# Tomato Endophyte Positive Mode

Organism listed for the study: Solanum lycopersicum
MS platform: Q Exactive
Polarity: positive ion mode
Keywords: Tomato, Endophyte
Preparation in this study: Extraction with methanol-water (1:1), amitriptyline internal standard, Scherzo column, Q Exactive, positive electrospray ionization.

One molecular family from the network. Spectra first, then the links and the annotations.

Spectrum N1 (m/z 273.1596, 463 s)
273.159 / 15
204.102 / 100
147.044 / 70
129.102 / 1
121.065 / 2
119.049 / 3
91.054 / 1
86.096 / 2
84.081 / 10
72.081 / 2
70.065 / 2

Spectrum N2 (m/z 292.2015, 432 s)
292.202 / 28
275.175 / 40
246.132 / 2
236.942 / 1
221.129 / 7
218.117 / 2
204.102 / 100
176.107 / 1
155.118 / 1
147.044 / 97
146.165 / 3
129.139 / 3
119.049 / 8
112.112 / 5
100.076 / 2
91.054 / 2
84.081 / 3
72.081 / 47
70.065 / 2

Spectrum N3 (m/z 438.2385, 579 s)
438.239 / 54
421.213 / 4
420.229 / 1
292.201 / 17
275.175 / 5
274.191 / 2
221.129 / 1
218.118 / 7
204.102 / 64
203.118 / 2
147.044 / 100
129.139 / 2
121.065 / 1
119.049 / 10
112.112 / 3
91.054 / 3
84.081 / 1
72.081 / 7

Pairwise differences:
N2 to N3: +146.037, +C9H6O2
N1 to N3: +165.079, +C9H11NO2

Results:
N3: Tentative: Dicoumaroyl Spermidine (C25H31N3O4, [M+H]+), O=C(C=Cc1ccc(O)cc1)NCCCCNCCCNC(=O)C=Cc1ccc(O)cc1, or a close isomer. Class: Benzenoids > Benzene and substituted derivatives.
N2: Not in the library, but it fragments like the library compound (NCCCCNCCCNC(=O)C=Cc1ccccc1) offset by +15.9949 = +O. So [M+H]+ of C16H25N3O2. Likely change: an extra oxygen (hydroxylated or oxidized form). The scaffold is a hypothesis.
N1: Likely formula C16H20N2O2 ([M+H]+, ion C16H21N2O2+). Estimated probability 0.83.
